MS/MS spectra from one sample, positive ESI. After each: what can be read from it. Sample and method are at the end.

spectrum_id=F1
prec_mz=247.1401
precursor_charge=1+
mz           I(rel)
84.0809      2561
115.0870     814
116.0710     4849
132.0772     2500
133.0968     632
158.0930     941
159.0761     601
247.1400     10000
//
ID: C9H19N4O4+; most likely C9H18N4O4 as [M+H]+. No structure assigned. RT 6.6 min.
Fragment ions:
- 247.1400 precursor
- 159.0761 C6H11N2O3+ (C3H8N2O lost)
- 158.0930 C6H12N3O2+ (C3H7NO2 lost)
- 133.0968 C5H13N2O2+
- 132.0772 C4H10N3O2+
- 116.0710 C5H10NO2+
- 115.0870 C5H11N2O+
- 84.0809 C5H10N+
Structure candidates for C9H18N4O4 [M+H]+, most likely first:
- N-omega-carboxyethyl-arginine, CC(NC(N)=NCCCC(N)C(=O)O)C(=O)O, p=0.26
- N=C(NCCCC(N)C(=O)O)NCCC(=O)O (in silico), p=0.03
- none of these, p=0.71

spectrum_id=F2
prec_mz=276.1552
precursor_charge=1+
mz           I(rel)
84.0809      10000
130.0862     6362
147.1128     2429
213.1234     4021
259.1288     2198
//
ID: Level 2: C11H21N3O5 | [M+H]+ | NC(CCCCNC(=O)CCC(N)C(=O)O)C(=O)O No standard was run, so an isomer is possible. RT 6.6 min.
Fragment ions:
- 259.1288 C11H19N2O5+ (NH3 lost)
- 213.1234 C10H17N2O3+ (CH5NO2 lost)
- 147.1128 C6H15N2O2+
- 130.0862 C6H12NO2+
- 84.0809 C5H10N+

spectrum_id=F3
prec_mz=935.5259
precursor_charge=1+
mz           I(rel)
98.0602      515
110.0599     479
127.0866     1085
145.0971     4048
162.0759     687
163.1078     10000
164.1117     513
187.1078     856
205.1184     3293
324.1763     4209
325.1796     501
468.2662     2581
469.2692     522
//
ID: Composition C36H75N10O18+; not identified further. RT 9.4 min.
Fragment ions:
- 324.1763 C12H26N3O7+
- 205.1184 C8H17N2O4+
- 187.1078 C8H15N2O3+
- 163.1078 C6H15N2O3+
- 162.0759 C6H12NO4+
- 145.0971 C6H13N2O2+
- 127.0866 C6H11N2O+
- 110.0599 C6H8NO+
- 98.0602 C5H8NO+
Structure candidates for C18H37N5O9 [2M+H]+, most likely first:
- Tobramycin, NCC1OC(OC2C(N)CC(N)C(OC3OC(CO)C(O)C(N)C3O)C2O)C(N)CC1O, p=0.30
- none of these, p=0.70

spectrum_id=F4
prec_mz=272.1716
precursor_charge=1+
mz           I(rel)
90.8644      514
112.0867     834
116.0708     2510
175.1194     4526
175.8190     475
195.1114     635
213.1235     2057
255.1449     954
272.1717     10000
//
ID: C11H22N5O3+; most likely C11H21N5O3 as [M+H]+. No structure assigned. Class: Carboxylic acids and derivatives. RT 6.7 min.
Fragment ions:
- 272.1717 precursor
- 255.1449 C11H19N4O3+ (NH3 lost)
- 213.1235 C10H17N2O3+ (CH5N3 lost)
- 195.1114 C8H13N5O+•
- 175.1194 C6H15N4O2+ (C5H7NO lost)
- 116.0708 C5H10NO2+
- 112.0867 C5H10N3+
Structure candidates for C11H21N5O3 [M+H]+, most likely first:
- NC(N)=NCCCC(N)C(=O)N1CCCC1C(=O)O, p=0.45
- none of these, p=0.55

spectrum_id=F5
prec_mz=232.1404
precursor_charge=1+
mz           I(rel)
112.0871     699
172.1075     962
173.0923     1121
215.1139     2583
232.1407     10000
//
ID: C8H18N5O3+; most likely C8H17N5O3 as [M+H]+. No structure assigned. RT 6.6 min.
Fragment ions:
- 232.1407 precursor
- 215.1139 C8H15N4O3+ (NH3 lost)
- 173.0923 C7H13N2O3+ (CH5N3 lost)
- 172.1075 C7H14N3O2+ (CH4N2O lost)
- 112.0871 C5H10N3+
Structure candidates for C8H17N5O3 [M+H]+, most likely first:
- Arginylglycine, N=C(N)NCCCC(N)C(=O)NCC(=O)O, p=0.12
- Gly-Arg, N=C(N)NCCCC(NC(=O)CN)C(=O)O, p=0.08
- none of these, p=0.80

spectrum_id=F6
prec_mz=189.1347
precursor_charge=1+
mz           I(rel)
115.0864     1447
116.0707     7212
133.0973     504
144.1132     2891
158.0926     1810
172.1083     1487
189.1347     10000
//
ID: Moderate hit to Targinine, OC(=O)C(N)CCCNC(=N)NC; C7H16N4O2 as [M+H]+. The formula is firmer than the structure. RT 6.3 min.
Fragment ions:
- 189.1347 precursor
- 172.1083 C7H14N3O2+ (NH3 lost)
- 158.0926 C6H12N3O2+ (CH5N lost)
- 144.1132 C6H14N3O+ (CH3NO lost)
- 133.0973 C5H13N2O2+ (C2H4N2 lost)
- 116.0707 C5H10NO2+ (C2H7N3 lost)
- 115.0864 C5H11N2O+ (C2H6N2O lost)

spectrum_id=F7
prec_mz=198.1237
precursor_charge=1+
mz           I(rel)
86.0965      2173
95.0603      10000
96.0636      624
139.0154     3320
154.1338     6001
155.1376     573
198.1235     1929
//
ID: Composition C9H16N3O2+; not identified further. RT 6.8 min.
Fragment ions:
- 198.1235 precursor
- 154.1338 C8H16N3+ (CO2 lost)
- 95.0603 C5H7N2+
- 86.0965 C5H12N+
Structure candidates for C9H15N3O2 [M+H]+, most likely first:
- Hercynine, C[N+](C)(C)C(Cc1cnc[nH]1)C(=O)[O-], p=0.38
- none of these, p=0.62

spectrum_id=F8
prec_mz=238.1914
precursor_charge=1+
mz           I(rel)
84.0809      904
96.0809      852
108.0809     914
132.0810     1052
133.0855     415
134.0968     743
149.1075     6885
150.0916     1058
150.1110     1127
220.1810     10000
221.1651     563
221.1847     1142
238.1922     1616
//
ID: Composition C13H24N3O+; not identified further. RT 6.4 min.
Fragment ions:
- 238.1922 precursor
- 221.1651 C13H21N2O+ (NH3 lost)
- 220.1810 C13H22N3+ (H2O lost)
- 150.0916 C9H12NO+ (C4H12N2 lost)
- 149.1075 C9H13N2+ (C4H11NO lost)
- 134.0968 C9H12N+
- 108.0809 C7H10N+
- 96.0809 C6H10N+
- 84.0809 C5H10N+

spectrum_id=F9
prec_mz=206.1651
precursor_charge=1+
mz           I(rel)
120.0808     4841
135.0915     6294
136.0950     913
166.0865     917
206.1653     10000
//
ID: Composition C12H20N3+; not identified further. RT 7.0 min.
Fragment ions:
- 206.1653 precursor
- 135.0915 C8H11N2+ (C4H9N lost)
- 120.0808 C8H10N+ (C4H10N2 lost)

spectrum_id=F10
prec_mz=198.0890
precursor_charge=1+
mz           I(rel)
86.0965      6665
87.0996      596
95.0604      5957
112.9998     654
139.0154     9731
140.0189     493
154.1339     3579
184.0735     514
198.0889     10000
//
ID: Composition C6H17NO4P+; not identified further. RT 6.7 min.
Fragment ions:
- 198.0889 precursor
- 184.0735 C5H15NO4P+ (CH2 lost)
- 139.0154 C3H8O4P+ (C3H9N lost)
- 112.9998 CH6O4P+ (C5H11N lost)
- 86.0965 C5H12N+
Structure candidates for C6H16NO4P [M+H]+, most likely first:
- 2-[hydroxy(methoxy)phosphoryl]oxyethyl-trimethylazanium, COP(=O)([O-])OCC[N+](C)(C)C, p=0.17
- none of these, p=0.83

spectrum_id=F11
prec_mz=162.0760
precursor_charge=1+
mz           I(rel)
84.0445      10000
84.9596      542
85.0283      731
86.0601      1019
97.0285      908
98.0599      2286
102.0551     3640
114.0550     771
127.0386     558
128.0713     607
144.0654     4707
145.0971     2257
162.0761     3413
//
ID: Composition C6H12NO4+; not identified further. RT 9.6 min.
Fragment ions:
- 162.0761 precursor
- 144.0654 C6H10NO3+ (H2O lost)
- 127.0386 C6H7O3+ (H2O + NH3 lost)
- 114.0550 C5H8NO2+ (CH4O2 lost)
- 102.0551 C4H8NO2+ (C2H4O2 lost)
- 98.0599 C5H8NO+ (CH2O2 + H2O lost)
- 97.0285 C5H5O2+ (CH7NO2 lost)
- 86.0601 C4H8NO+ (C2H4O3 lost)
- 85.0283 C4H5O2+ (C2H7NO2 lost)
- 84.0445 C4H6NO+ (C2H6O3 lost)
Structure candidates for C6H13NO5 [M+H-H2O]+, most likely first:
- Glucosamine, NC1C(O)OC(CO)C(O)C1O, p=0.08
- 3-amino-3-deoxy-glucopyranose, NC1C(O)C(O)OC(CO)C1O, p=0.05
- Kanosamine, NC(C(O)C=O)C(O)C(O)CO, p=0.04
- 2-amino-3,4,5,6-tetrahydroxyhexanal, NC(C=O)C(O)C(O)C(O)CO, p=0.03
- none of these, p=0.80

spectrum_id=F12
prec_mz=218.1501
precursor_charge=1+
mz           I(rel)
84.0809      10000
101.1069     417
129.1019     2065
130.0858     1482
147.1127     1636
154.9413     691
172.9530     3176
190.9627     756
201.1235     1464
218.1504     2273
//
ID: Composition C9H20N3O3+; not identified further. Class: Carboxylic acids and derivatives. RT 6.6 min.
Fragment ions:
- 218.1504 precursor
- 201.1235 C9H17N2O3+ (NH3 lost)
- 147.1127 C6H15N2O2+ (C3H5NO lost)
- 130.0858 C6H12NO2+ (C3H8N2O lost)
- 129.1019 C6H13N2O+ (C3H7NO2 lost)
- 101.1069 C5H13N2+
- 84.0809 C5H10N+

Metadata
Sample origin: Homo sapiens
MS platform: Q Exactive
Study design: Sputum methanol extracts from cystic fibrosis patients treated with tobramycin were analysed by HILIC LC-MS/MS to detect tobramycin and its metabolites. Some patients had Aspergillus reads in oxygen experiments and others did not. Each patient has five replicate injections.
Clinical group: cystic fibrosis
Material: sputum
Extract: methanol, then water/methanol 4:1
Treatment: tobramycin
Method: HILIC positive DDA Q Exactive
Aspergillus reads: present
Project: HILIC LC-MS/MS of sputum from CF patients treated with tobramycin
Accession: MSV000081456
